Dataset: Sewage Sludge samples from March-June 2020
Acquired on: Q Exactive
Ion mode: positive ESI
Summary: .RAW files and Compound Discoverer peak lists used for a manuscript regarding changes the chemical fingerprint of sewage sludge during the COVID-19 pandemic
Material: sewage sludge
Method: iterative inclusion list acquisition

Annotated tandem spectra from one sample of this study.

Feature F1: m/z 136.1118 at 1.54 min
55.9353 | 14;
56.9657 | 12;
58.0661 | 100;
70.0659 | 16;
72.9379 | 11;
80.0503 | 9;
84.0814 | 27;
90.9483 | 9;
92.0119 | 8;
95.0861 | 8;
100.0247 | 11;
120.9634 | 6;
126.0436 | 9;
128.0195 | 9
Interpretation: Composition C9H14N+; not identified further.
Peaks: 95.0861 = C7H11+; 84.0814 = C5H10N+; 80.0503 = C5H6N+; 70.0659 = C4H8N+; 58.0661 = C3H8N+

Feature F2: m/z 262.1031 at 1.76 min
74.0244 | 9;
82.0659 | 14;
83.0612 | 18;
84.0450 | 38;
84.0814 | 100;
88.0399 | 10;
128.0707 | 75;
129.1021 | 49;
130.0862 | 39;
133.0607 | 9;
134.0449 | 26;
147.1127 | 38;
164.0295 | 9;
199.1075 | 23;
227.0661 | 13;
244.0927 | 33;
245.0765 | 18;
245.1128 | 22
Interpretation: Ion C9H16N3O6+, likely [M+H]+ of C9H15N3O6; structure open. Likely class: Carboxylic acids and derivatives.
Structure candidates for C9H15N3O6 [M+H]+, most likely first: Gln-Asp, NC(=O)CCC(N)C(=O)NC(CC(=O)O)C(=O)O (26%); not listed (74%)
Peaks: 244.0927 = C9H14N3O5+; 227.0661 = C9H11N2O5+; 147.1127 = C6H15N2O2+; 134.0449 = C4H8NO4+; 133.0607 = C4H9N2O3+; 130.0862 = C6H12NO2+; 129.1021 = C6H13N2O+; 128.0707 = C6H10NO2+; 88.0399 = C3H6NO2+; 84.0814 = C5H10N+; 84.0450 = C4H6NO+; 83.0612 = C4H7N2+; 82.0659 = C5H8N+; 74.0244 = C2H4NO2+

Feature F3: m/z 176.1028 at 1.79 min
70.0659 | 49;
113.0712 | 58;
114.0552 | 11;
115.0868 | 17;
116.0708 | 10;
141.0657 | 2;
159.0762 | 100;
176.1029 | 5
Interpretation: [M+H]+, C6H13N3O3, N=C(O)NCCCC(N)C(=O)O, Citrulline [level 2]. Compound class: Carboxylic acids and derivatives.
Peaks: 176.1029 = C6H14N3O3+ precursor; 159.0762 = C6H11N2O3+; 141.0657 = C6H9N2O2+; 116.0708 = C5H10NO2+ (piece *CCCC(N)C(=O)O); 115.0868 = C5H11N2O+; 114.0552 = C5H8NO2+; 113.0712 = C5H9N2O+; 70.0659 = C4H8N+

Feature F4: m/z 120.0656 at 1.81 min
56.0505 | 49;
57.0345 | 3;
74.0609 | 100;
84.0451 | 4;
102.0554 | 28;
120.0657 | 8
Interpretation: Ion C4H10NO3+, likely [M+H]+ of C4H9NO3; structure open. Likely class: Carboxylic acids and derivatives.
Structure candidates for C4H9NO3 [M+H]+, most likely first: threonine, CC(O)C(N)C(=O)O (14%); not listed (86%)
Peaks: 120.0657 = C4H10NO3+ precursor; 102.0554 = C4H8NO2+; 84.0451 = C4H6NO+; 74.0609 = C3H8NO+; 56.0505 = C3H6N+

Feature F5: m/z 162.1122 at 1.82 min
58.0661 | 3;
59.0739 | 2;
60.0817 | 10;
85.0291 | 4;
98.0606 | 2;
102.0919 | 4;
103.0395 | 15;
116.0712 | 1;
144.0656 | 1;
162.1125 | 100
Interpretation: Composition C7H16NO3+; not identified further.
Peaks: 162.1125 = C7H16NO3+ precursor; 116.0712 = C5H10NO2+; 103.0395 = C4H7O3+; 102.0919 = C5H12NO+; 98.0606 = C5H8NO+; 85.0291 = C4H5O2+; 60.0817 = C3H10N+; 58.0661 = C3H8N+

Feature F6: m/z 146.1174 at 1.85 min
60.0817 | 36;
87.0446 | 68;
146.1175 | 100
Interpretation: Composition C7H16NO2+; not identified further.
Peaks: 146.1175 = C7H16NO2+ precursor; 87.0446 = C4H7O2+; 60.0817 = C3H10N+

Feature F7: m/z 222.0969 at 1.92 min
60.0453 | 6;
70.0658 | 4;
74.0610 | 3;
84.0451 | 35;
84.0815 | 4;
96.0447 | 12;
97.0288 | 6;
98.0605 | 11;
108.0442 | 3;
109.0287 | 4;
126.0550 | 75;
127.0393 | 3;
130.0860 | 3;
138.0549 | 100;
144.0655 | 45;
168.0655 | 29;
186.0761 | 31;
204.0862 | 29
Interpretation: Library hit: N-acetylglucosamine; C8H15NO6; [M+H]+; CC(O)=NC1C(O)OC(CO)C(O)C1O. Alternative with the same formula: N-Acetyl-D-Mannosamine (CC(=O)NC(C=O)C(O)C(O)C(O)CO). Class: Organooxygen compounds.
Peaks: 204.0862 = C8H14NO5+; 186.0761 = C8H12NO4+; 168.0655 = C8H10NO3+; 144.0655 = C6H10NO3+; 138.0549 = C7H8NO2+; 127.0393 = C6H7O3+; 126.0550 = C6H8NO2+; 109.0287 = C6H5O2+; 108.0442 = C6H6NO+; 98.0605 = C5H8NO+; 97.0288 = C5H5O2+; 96.0447 = C5H6NO+; 84.0451 = C4H6NO+; 70.0658 = C4H8N+; 60.0453 = C2H6NO+

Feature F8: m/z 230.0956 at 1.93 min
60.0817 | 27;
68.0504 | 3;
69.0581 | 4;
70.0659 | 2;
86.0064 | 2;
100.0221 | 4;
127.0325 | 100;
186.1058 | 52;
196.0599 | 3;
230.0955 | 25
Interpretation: Ergothioneine, C9H15N3O2S, [M+H]+, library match (level 2). SMILES C[N+](C)(C)C(Cc1c[nH]c(=S)[nH]1)C(=O)[O-]. Class: Carboxylic acids and derivatives.
Peaks: 230.0955 = C9H16N3O2S+ precursor; 186.1058 = C8H16N3S+; 127.0325 = C5H7N2S+; 100.0221 = C4H6NS+; 86.0064 = C3H4NS+; 68.0504 = C4H6N+; 60.0817 = C3H10N+ protonated trimethylamine

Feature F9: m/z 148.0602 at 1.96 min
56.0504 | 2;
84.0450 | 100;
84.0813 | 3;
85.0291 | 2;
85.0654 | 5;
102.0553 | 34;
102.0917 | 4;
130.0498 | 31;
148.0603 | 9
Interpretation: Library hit: glutamic acid; C5H9NO4; [M+H]+; C(=O)(O)CCC(N)C(=O)O. (Carboxylic acids and derivatives).
Peaks: 148.0603 = C5H10NO4+ precursor; 130.0498 = C5H8NO3+; 102.0553 = C4H8NO2+; 85.0291 = C4H5O2+; 84.0450 = C4H6NO+; 56.0504 = C3H6N+

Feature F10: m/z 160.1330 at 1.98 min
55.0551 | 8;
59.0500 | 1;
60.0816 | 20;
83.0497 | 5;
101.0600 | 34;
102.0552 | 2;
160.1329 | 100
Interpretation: Composition C8H18NO2+; not identified further.
Peaks: 160.1329 = C8H18NO2+ precursor; 102.0552 = C4H8NO2+; 101.0600 = C5H9O2+; 83.0497 = C5H7O+; 60.0816 = C3H10N+; 55.0551 = C4H7+

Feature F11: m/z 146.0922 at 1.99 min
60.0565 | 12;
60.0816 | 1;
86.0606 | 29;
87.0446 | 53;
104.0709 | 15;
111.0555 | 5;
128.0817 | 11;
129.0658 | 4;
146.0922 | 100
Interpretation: [M+H]+ of 4-guanidinobutanoic acid (C5H11N3O2); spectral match. N=C(N)NCCCC(=O)O. (Organic acids and derivatives / Carboxylic acids and derivatives).
Peaks: 146.0922 = C5H12N3O2+ precursor; 129.0658 = C5H9N2O2+; 128.0817 = C5H10N3O+; 111.0555 = C5H7N2O+; 104.0709 = C4H10NO2+; 87.0446 = C4H7O2+ (piece *CCCC(=O)O); 86.0606 = C4H8NO+

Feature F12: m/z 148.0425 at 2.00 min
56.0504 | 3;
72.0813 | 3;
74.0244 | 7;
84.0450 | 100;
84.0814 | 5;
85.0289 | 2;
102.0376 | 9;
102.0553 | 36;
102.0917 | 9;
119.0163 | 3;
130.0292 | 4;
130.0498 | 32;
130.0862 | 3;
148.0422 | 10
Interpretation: Composition C5H10NO2S+; not identified further. Likely class: Carboxylic acids and derivatives.
Peaks: 148.0422 = C5H10NO2S+ precursor; 102.0553 = C4H8NO2+; 102.0376 = C4H8NS+; 84.0814 = C5H10N+; 84.0450 = C4H6NO+; 74.0244 = C2H4NO2+

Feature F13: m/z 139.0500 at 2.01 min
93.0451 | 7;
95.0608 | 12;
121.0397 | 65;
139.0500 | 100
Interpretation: C6H6N2O2, seen as [M+H]+. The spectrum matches Urocanic acid, O=C(O)C=Cc1c[nH]cn1 (MSI level 2). Belongs to Azoles.
Peaks: 139.0500 = C6H7N2O2+ precursor; 121.0397 = C6H5N2O+; 95.0608 = C5H7N2+; 93.0451 = C5H5N2+

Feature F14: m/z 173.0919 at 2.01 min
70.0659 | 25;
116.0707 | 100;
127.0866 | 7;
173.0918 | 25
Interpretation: Glycyl-L-proline, NCC(=O)N1CCCC1C(=O)O or a close isomer (C7H12N2O3, [M+H]+). Likely class: Carboxylic acids and derivatives.
Structure candidates for C7H12N2O3 [M+H]+, most likely first: Glycyl-L-proline, NCC(=O)N1CCCC1C(=O)O (90%); not listed (10%)
Peaks: 173.0918 = C7H13N2O3+ precursor; 127.0866 = C6H11N2O+; 116.0707 = C5H10NO2+; 70.0659 = C4H8N+

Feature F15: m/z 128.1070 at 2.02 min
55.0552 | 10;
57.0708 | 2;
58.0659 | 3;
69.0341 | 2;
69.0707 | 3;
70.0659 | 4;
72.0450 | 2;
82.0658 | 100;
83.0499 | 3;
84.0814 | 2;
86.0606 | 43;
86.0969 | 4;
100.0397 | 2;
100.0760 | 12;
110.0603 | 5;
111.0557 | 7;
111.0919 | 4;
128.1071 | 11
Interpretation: Composition C7H14NO+; not identified further.
Peaks: 128.1071 = C7H14NO+ precursor; 100.0760 = C5H10NO+; 86.0969 = C5H12N+; 86.0606 = C4H8NO+; 82.0658 = C5H8N+; 55.0552 = C4H7+

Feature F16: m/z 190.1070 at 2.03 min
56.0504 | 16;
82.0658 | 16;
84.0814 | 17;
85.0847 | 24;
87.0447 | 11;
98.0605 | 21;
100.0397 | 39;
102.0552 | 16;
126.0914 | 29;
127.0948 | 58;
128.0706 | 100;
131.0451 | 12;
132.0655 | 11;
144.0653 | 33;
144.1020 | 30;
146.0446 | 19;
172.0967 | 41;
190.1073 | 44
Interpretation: Composition C8H16NO4+; not identified further.
Peaks: 190.1073 = C8H16NO4+ precursor; 172.0967 = C8H14NO3+; 146.0446 = C5H8NO4+; 144.1020 = C7H14NO2+; 144.0653 = C6H10NO3+; 132.0655 = C5H10NO3+; 128.0706 = C6H10NO2+; 126.0914 = C7H12NO+; 102.0552 = C4H8NO2+; 100.0397 = C4H6NO2+; 98.0605 = C5H8NO+; 87.0447 = C4H7O2+; 84.0814 = C5H10N+; 82.0658 = C5H8N+; 56.0504 = C3H6N+

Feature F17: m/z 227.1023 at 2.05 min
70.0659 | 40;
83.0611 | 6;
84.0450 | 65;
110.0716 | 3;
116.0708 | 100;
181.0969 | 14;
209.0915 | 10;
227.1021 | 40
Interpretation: Putatively PyroGlu-Pro (C10H14N2O4, [M+H]+): O=C1CCC(C(=O)N2CCCC2C(=O)O)N1. Compound class: Organic acids and derivatives > Carboxylic acids and derivatives.
Peaks: 227.1021 = C10H15N2O4+ precursor; 181.0969 = C9H13N2O2+; 116.0708 = C5H10NO2+; 84.0450 = C4H6NO+ (piece *C1CCC(=O)N1); 70.0659 = C4H8N+ pyrrolinium (proline/pyrrolidine immonium)

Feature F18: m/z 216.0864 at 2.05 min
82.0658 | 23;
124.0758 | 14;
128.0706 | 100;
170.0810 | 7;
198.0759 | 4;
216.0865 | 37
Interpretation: Composition C9H14NO5+; not identified further. Likely class: Carboxylic acids and derivatives.
Peaks: 216.0865 = C9H14NO5+ precursor; 198.0759 = C9H12NO4+; 170.0810 = C8H12NO3+; 128.0706 = C6H10NO2+; 124.0758 = C7H10NO+; 82.0658 = C5H8N+

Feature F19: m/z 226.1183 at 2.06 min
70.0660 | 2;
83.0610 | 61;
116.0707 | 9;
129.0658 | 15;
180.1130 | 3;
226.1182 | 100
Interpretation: Composition C10H16N3O3+; not identified further. Likely class: Carboxylic acids and derivatives.
Peaks: 226.1182 = C10H16N3O3+ precursor; 180.1130 = C9H14N3O+; 129.0658 = C5H9N2O2+; 116.0707 = C5H10NO2+; 83.0610 = C4H7N2+

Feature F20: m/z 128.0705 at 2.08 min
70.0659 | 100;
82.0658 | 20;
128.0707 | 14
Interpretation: Composition C6H10NO2+; not identified further.
Peaks: 128.0707 = C6H10NO2+ precursor; 82.0658 = C5H8N+; 70.0659 = C4H8N+

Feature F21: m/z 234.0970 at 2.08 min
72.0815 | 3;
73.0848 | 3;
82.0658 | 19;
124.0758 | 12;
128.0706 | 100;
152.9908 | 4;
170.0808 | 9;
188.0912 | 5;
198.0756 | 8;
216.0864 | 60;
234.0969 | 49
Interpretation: Ion C9H16NO6+, likely [M+H]+ of C9H15NO6; structure open. Likely class: Carboxylic acids and derivatives.
Structure candidates for C9H15NO6 [M+H]+, most likely first: 2-[(1-carboxy-2-methylpropyl)amino]butanedioic acid, CC(C)C(NC(CC(=O)O)C(=O)O)C(=O)O (35%); 2-[[(1S)-1-carboxyethyl]amino]hexanedioic acid, CC(NC(CCCC(=O)O)C(=O)O)C(=O)O (8%); not listed (57%)
Peaks: 234.0969 = C9H16NO6+ precursor; 216.0864 = C9H14NO5+; 170.0808 = C8H12NO3+; 128.0706 = C6H10NO2+; 124.0758 = C7H10NO+; 82.0658 = C5H8N+

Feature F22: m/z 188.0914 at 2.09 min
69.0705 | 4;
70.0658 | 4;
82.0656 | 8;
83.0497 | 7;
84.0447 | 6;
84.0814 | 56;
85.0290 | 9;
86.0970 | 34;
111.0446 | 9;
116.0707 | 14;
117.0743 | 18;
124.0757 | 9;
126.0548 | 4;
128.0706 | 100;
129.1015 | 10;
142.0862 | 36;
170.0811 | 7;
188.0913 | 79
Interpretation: Composition C8H14NO4+; not identified further.
Peaks: 188.0913 = C8H14NO4+ precursor; 170.0811 = C8H12NO3+; 142.0862 = C7H12NO2+; 128.0706 = C6H10NO2+; 124.0757 = C7H10NO+; 116.0707 = C5H10NO2+; 111.0446 = C6H7O2+; 86.0970 = C5H12N+; 85.0290 = C4H5O2+; 84.0814 = C5H10N+; 84.0447 = C4H6NO+; 83.0497 = C5H7O+; 82.0656 = C5H8N+; 70.0658 = C4H8N+; 69.0705 = C5H9+

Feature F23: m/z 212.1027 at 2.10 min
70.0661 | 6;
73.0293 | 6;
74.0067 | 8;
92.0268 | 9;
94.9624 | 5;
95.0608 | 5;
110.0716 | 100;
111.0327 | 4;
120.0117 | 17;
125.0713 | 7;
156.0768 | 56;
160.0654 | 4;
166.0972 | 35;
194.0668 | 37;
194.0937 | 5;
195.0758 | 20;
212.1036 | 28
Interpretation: Ion C9H14N3O3+, likely [M+H]+ of C9H13N3O3; structure open. Likely class: Carboxylic acids and derivatives.
Peaks: 212.1036 = C9H14N3O3+ precursor; 194.0937 = C9H12N3O2+; 166.0972 = C8H12N3O+; 156.0768 = C6H10N3O2+; 125.0713 = C6H9N2O+; 110.0716 = C5H8N3+; 95.0608 = C5H7N2+; 73.0293 = C3H5O2+; 70.0661 = C4H8N+

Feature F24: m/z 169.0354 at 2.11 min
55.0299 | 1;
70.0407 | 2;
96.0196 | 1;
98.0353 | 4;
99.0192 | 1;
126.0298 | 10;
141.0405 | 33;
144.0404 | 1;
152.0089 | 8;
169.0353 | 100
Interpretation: [M+H]+ of Uric acid (C5H4N4O3); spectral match. c1(=O)[nH]c(=O)[nH]c2[nH]c(=O)[nH]c12 No standard was run, so an isomer is possible. Belongs to Organoheterocyclic compounds / Imidazopyrimidines.
Peaks: 169.0353 = C5H5N4O3+ precursor; 141.0405 = C4H5N4O2+; 126.0298 = C4H4N3O2+; 99.0192 = C3H3N2O2+; 98.0353 = C3H4N3O+; 96.0196 = C3H2N3O+; 55.0299 = C2H3N2+

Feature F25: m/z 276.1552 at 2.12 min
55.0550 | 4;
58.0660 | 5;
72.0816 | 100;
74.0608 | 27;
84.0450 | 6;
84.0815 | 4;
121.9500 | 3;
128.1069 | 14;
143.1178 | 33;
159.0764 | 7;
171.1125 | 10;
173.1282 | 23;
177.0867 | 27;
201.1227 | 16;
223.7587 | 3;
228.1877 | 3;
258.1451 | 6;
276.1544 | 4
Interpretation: Ion C11H22N3O5+, likely [M+H]+ of C11H21N3O5; structure open. Likely class: Carboxylic acids and derivatives.
Structure candidates for C11H21N3O5 [M+H]+, most likely first: Val-Thr-Gly, CC(C)C(N)C(=O)NC(C(=O)NCC(=O)O)C(C)O (44%); not listed (56%)
Peaks: 276.1544 = C11H22N3O5+ precursor; 258.1451 = C11H20N3O4+; 177.0867 = C6H13N2O4+; 173.1282 = C8H17N2O2+; 171.1125 = C8H15N2O2+; 159.0764 = C6H11N2O3+; 143.1178 = C7H15N2O+; 128.1069 = C7H14NO+; 84.0815 = C5H10N+; 84.0450 = C4H6NO+; 74.0608 = C3H8NO+; 72.0816 = C4H10N+; 58.0660 = C3H8N+; 55.0550 = C4H7+

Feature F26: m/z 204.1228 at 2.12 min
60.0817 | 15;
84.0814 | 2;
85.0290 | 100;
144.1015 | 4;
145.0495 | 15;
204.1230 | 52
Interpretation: Composition C9H18NO4+; not identified further. Likely class: Carboxylic acids and derivatives.
Peaks: 204.1230 = C9H18NO4+ precursor; 145.0495 = C6H9O4+; 144.1015 = C7H14NO2+; 85.0290 = C4H5O2+; 60.0817 = C3H10N+

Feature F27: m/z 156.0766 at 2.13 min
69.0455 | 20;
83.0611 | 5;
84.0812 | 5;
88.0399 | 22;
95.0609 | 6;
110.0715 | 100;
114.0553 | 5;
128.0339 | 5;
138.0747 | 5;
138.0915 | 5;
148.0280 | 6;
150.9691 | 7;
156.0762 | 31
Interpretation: Ion C6H10N3O2+, likely [M+H]+ of C6H9N3O2; structure open. Likely class: Carboxylic acids and derivatives.
Structure candidates for C6H9N3O2 [M+H]+, most likely first: histidine, NC(Cc1c[nH]cn1)C(=O)O (38%); not listed (62%)
Peaks: 156.0762 = C6H10N3O2+ precursor; 114.0553 = C5H8NO2+; 110.0715 = C5H8N3+; 95.0609 = C5H7N2+; 88.0399 = C3H6NO2+; 84.0812 = C5H10N+; 83.0611 = C4H7N2+; 69.0455 = C3H5N2+

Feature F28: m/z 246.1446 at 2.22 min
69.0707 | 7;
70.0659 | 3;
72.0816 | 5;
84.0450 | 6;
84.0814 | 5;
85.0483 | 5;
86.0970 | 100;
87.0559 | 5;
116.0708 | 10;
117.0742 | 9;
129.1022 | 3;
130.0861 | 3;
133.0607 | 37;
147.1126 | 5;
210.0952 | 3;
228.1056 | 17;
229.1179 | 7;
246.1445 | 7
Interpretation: Ion C10H20N3O4+, likely [M+H]+ of C10H19N3O4; structure open. Likely class: Carboxylic acids and derivatives.
Structure candidates for C10H19N3O4 [M+H]+, most likely first: Ile-Asn, CCC(C)C(N)C(=O)NC(CC(N)=O)C(=O)O (21%); not listed (79%)
Peaks: 246.1445 = C10H20N3O4+ precursor; 229.1179 = C10H17N2O4+; 147.1126 = C6H15N2O2+; 133.0607 = C4H9N2O3+; 116.0708 = C5H10NO2+; 87.0559 = C3H7N2O+; 86.0970 = C5H12N+; 84.0814 = C5H10N+; 84.0450 = C4H6NO+; 72.0816 = C4H10N+; 69.0707 = C5H9+

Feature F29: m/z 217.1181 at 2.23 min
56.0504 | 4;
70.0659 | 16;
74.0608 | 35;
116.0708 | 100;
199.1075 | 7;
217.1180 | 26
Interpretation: [M+H]+, C9H16N2O4, CC(O)C(N)C(=O)N1CCCC1C(=O)O, H-thr-pro-oh [level 2]. (Organic acids and derivatives / Carboxylic acids and derivatives).
Peaks: 217.1180 = C9H17N2O4+ precursor; 199.1075 = C9H15N2O3+; 116.0708 = C5H10NO2+ (piece *N1CCCC1C(=O)O); 74.0608 = C3H8NO+; 70.0659 = C4H8N+ pyrrolinium (proline/pyrrolidine immonium); 56.0504 = C3H6N+
